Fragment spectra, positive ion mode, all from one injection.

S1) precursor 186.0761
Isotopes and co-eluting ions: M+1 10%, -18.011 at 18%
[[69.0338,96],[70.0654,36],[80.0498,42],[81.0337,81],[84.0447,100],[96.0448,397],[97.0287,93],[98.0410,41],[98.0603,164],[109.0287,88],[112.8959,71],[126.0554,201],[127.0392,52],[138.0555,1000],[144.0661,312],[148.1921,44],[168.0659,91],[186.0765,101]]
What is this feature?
The ion is C8H12NO4+. Class: Organooxygen compounds. It comes off at 3.0 min. Collision energy 35.

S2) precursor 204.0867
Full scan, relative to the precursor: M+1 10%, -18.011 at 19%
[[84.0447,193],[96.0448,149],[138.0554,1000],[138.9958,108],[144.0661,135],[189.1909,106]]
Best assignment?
The ion is C8H14NO5+. It comes off at 4.6 min. Collision energy 35.
Structure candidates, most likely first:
- N-acetylglucosamine, CC(=O)NC1C(O)OC(CO)C(O)C1O as [M+H-H2O]+ (11%)
- CC(=O)NC1C2OCC(O2)C(O)C1O as [M+H]+ (9%)
- not listed (80%)

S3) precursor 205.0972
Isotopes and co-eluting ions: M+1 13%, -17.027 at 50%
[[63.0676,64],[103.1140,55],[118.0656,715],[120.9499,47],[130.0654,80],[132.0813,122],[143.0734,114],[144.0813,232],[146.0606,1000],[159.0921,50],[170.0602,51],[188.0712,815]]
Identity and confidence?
Putatively Tryptophan (C11H12N2O2, [M+H]+): C(N)(Cc1c[nH]c2ccccc12)C(=O)O. Class: Indoles and derivatives. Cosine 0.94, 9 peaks. It comes off at 4.7 min. Collision energy 35.

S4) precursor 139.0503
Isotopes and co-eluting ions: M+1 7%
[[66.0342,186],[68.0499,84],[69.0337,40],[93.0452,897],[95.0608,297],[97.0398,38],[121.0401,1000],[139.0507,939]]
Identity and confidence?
[M+H]+, C6H6N2O2, O=C(O)C=Cc1cnc[nH]1, Urocanic acid [level 2]. Belongs to Azoles. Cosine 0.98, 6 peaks. It comes off at 4.1 min. Collision energy 35.

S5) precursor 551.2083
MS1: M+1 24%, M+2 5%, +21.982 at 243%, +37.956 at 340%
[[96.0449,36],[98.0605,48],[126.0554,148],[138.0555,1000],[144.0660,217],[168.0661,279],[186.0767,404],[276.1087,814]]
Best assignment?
The ion is C22H35N2O14+. It comes off at 3.0 min. Collision energy 35.

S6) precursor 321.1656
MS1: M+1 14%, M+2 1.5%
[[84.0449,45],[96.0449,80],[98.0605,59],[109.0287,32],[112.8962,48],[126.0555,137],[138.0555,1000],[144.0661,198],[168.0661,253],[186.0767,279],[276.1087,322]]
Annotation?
Fragments: 276.1087 C11H18NO7+, 186.0767 C8H12NO4+, 168.0661 C8H10NO3+, 144.0661 C6H10NO3+, 138.0555 C7H8NO2+, 126.0555 C6H8NO2+. The ion is C13H25N2O7+. Class: Organooxygen compounds. It comes off at 3.0 min. Collision energy 35.

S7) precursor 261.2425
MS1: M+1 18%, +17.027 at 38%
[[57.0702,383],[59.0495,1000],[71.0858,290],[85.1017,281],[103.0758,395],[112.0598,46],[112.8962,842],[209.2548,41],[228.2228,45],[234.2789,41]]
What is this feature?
Likely formula C15H32O3 ([M+H]+, ion C15H33O3+). Class: Organooxygen compounds. It comes off at 4.0 min. Collision energy 35.
Structure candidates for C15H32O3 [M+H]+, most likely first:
- 1-[2-(2-methoxyethoxy)ethoxy]decane, CCCCCCCCCCOCCOCCOC (45%)
- not listed (55%)

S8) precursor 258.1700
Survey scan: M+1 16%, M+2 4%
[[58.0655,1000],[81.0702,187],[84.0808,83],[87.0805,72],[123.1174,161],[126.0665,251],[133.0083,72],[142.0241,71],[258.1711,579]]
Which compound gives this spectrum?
Likely formula C13H23NO4 ([M+H]+, ion C13H24NO4+). It comes off at 3.8 min. Collision energy 35.
Structure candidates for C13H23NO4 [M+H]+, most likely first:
- 4-oxo-4-(2,2,6,6-tetramethylpiperidin-4-yl)oxybutanoic acid, CC1(C)CC(OC(=O)CCC(=O)O)CC(C)(C)N1 (22%)
- COC(=O)CC(=O)OC1CC(C)(C)NC(C)(C)C1 (7%)
- not listed (71%)

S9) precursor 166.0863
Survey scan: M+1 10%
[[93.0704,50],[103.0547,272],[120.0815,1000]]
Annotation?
Putatively Phenylalanine (C9H11NO2, [M+H]+): NC(Cc1ccccc1)C(=O)O. Class: Organic acids and derivatives / Carboxylic acids and derivatives. It comes off at 4.6 min. Collision energy 35.

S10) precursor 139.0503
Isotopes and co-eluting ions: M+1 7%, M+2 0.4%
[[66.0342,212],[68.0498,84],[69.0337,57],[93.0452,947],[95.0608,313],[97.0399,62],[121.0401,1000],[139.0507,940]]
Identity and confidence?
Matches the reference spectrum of Urocanic acid. Formula C6H6N2O2, ion [M+H]+, structure O=C(O)C=Cc1cnc[nH]1. (Azoles). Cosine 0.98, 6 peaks. It comes off at 3.7 min. Collision energy 35.

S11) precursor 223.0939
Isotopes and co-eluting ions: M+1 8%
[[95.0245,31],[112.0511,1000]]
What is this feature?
The ion is C8H11N6O2+. Class: Diazines. It comes off at 3.2 min. Collision energy 35.

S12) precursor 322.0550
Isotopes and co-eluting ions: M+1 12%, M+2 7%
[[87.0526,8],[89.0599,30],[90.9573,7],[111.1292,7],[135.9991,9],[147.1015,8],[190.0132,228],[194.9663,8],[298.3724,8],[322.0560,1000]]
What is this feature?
Likely formula C10H13N5O5 ([M+K]+, ion C10H13KN5O5+). Another ion of the same compound would help confirm this. It comes off at 5.0 min. Collision energy 35.

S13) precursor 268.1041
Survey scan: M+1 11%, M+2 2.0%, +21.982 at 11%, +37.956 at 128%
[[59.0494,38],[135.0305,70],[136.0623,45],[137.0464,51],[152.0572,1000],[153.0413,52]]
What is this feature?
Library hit: 2'-Deoxyguanosine; C10H13N5O4; [M+H]+; N=c1nc(O)c2ncn(C3CC(O)C(CO)O3)c2[nH]1. Belongs to Purine nucleosides. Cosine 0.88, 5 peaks. It comes off at 4.0 min. Collision energy 35.

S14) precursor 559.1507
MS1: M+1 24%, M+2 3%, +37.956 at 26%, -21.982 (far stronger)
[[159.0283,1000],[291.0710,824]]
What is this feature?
The ion is C20H24N8NaO10+. Class: Purine nucleosides. It comes off at 3.5 min. Collision energy 35.

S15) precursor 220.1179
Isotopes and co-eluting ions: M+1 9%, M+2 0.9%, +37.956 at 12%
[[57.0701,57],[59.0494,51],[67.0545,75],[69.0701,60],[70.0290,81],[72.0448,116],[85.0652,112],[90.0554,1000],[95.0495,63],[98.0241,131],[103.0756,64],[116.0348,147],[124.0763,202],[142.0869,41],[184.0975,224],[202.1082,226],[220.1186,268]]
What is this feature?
The precursor loses H2O (water) to 202.1082, H4O2 (two waters) to 184.0975. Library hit: pantothenic acid; C9H17NO5; [M+H]+; CC(C)(CO)C(O)C(=O)NCCC(=O)O. Class: Organic oxygen compounds / Organooxygen compounds. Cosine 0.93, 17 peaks. It comes off at 3.2 min. Collision energy 35.

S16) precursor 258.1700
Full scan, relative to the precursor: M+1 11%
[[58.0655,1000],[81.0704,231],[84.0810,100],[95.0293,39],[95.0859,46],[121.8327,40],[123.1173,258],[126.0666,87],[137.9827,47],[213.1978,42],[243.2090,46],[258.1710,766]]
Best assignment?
Likely formula C13H23NO4 ([M+H]+, ion C13H24NO4+). It comes off at 3.2 min. Collision energy 35.
Structure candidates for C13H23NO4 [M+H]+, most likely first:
- 4-oxo-4-(2,2,6,6-tetramethylpiperidin-4-yl)oxybutanoic acid, CC1(C)CC(OC(=O)CCC(=O)O)CC(C)(C)N1 (23%)
- COC(=O)CC(=O)OC1CC(C)(C)NC(C)(C)C1 (7%)
- not listed (70%)

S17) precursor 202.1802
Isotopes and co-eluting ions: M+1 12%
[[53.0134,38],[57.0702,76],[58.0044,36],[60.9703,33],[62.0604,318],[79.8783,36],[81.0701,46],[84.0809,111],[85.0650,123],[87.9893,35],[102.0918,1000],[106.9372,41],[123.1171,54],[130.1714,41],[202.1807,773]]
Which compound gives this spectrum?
Fragment formulas: 123.1171 C9H15+, 102.0918 C5H12NO+, 85.0650 C5H9O+, 84.0809 C5H10N+, 62.0604 C2H8NO+, 57.0702 C4H9+. 4-Hydroxy-1-(2-hydroxyethyl)-2,2,6,6-tetramethylpiperidine, C11H23NO2, [M+H]+, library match (level 2). SMILES CC1(C)CC(O)CC(C)(C)N1CCO. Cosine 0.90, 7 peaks. It comes off at 4.1 min. Collision energy 35.

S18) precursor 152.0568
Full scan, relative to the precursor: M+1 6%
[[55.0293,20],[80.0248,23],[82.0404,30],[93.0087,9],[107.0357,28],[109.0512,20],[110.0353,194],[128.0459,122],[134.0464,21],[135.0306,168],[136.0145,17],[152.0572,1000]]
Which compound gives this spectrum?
Fragments: 135.0306 C5H3N4O+, 134.0464 C5H4N5+, 110.0353 C4H4N3O+, 109.0512 C4H5N4+. [M+H]+ of guanine (C5H5N5O); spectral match. Nc1nc2nc[nH]c2c(=O)[nH]1. Belongs to Organoheterocyclic compounds > Imidazopyrimidines. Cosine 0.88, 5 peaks. It comes off at 4.9 min. Collision energy 35.

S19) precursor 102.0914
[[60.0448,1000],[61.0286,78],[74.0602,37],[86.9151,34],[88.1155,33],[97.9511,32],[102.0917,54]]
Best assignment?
The ion is C5H12NO+. Possibly formed in the source. It comes off at 3.2 min. Collision energy 35.

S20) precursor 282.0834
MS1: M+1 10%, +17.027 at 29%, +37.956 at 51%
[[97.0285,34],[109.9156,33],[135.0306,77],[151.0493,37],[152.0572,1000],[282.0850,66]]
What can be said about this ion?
The ion is C10H12N5O5+. It comes off at 4.9 min. Collision energy 35.

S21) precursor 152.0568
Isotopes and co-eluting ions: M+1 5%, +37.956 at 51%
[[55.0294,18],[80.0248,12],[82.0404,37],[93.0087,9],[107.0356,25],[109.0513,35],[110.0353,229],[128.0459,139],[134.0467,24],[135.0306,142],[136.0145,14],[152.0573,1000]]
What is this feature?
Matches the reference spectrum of guanine. Formula C5H5N5O, ion [M+H]+, structure n1c(N)[nH]c(=O)c2[nH]cnc12. Class: Organoheterocyclic compounds > Imidazopyrimidines. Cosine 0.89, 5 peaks. It comes off at 3.8 min. Collision energy 35.

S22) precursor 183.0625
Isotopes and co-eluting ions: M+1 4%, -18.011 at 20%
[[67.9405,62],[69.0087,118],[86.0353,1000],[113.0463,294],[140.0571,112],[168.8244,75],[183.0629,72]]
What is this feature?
Likely formula C5H6N6O2 ([M+H]+, ion C5H7N6O2+). It comes off at 3.9 min. Collision energy 35.

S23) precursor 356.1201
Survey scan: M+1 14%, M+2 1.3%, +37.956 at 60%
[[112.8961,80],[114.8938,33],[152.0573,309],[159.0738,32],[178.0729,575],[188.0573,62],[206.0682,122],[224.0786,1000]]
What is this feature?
Likely formula C13H17N5O7 ([M+H]+, ion C13H18N5O7+). Class: Purine nucleosides. It comes off at 4.6 min. Collision energy 35.
Structure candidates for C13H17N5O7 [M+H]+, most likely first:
- CC(Nc1nc(O)c2ncn(C3OC(CO)C(O)C3O)c2n1)C(=O)O (24%)
- O=C(O)CCNc1nc2c(ncn2C2OC(CO)C(O)C2O)c(=O)[nH]1 (4%)
- CC(=O)C(O)Nc1nc2c(ncn2C2OC(CO)C(O)C2O)c(=O)[nH]1 (in silico) (4%)
- not listed (68%)

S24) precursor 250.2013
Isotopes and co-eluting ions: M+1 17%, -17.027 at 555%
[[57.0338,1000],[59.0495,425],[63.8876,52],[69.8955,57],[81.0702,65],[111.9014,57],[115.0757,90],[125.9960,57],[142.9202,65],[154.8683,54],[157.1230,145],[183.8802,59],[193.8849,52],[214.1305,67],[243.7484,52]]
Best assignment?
Fragments: 59.0495 C3H7O+, 57.0338 C3H5O+. Likely formula C12H24O4 ([M+NH4]+, ion C12H28NO4+). It comes off at 4.4 min. Collision energy 35.

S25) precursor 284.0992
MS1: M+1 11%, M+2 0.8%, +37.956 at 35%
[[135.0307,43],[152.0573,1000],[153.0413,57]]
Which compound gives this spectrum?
Likely formula C10H13N5O5 ([M+H]+, ion C10H14N5O5+). Class: Purine nucleosides. It comes off at 4.9 min. Collision energy 35.
Structure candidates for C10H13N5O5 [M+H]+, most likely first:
- Guanosine, Nc1nc2c(ncn2C2OC(CO)C(O)C2O)c(=O)[nH]1 (43%)
- not listed (57%)

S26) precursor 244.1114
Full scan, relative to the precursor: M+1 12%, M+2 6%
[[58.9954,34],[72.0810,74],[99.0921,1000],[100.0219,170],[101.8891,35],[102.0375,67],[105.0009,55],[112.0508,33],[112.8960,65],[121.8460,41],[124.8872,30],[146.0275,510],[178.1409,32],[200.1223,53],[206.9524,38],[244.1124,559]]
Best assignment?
Best ion formula, uncertain: C10H18N3O2S+. It comes off at 5.0 min. Collision energy 35.

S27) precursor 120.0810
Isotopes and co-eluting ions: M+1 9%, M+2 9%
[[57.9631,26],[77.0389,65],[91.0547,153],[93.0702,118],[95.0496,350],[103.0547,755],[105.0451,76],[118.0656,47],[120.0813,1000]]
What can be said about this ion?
Peaks explained: 103.0547 C8H7+, 93.0702 C7H9+, 91.0547 C7H7+, 77.0389 C6H5+. The ion is C8H10N+. Possibly formed in the source. It comes off at 4.6 min. Collision energy 35.

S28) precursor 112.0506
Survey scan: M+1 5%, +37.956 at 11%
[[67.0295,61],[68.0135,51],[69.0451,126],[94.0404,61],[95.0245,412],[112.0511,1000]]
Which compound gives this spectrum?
The precursor loses H3N (ammonia) to 95.0245, H2O (water) to 94.0404. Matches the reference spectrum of Cytosine. Formula C4H5N3O, ion [M+H]+, structure N=c1ccnc(O)[nH]1. (Organoheterocyclic compounds > Diazines). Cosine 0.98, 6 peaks. It comes off at 3.1 min. Collision energy 35.

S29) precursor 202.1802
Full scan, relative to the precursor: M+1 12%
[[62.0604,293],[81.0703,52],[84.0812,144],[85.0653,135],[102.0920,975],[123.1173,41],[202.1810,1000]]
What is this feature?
[M+H]+, C11H23NO2, CC1(C)CC(O)CC(C)(C)N1CCO, 4-Hydroxy-1-(2-hydroxyethyl)-2,2,6,6-tetramethylpiperidine [level 2]. It comes off at 3.4 min. Collision energy 35.

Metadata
Organism or sample type: Vibrio cholerae
Acquired on: Thermo Fusion Orbitrap
Strain: N16961 background
Material: bacterial cells
Method: hilic pos
This injection: sample source: Bacterial origin; factor: mutanat
Title: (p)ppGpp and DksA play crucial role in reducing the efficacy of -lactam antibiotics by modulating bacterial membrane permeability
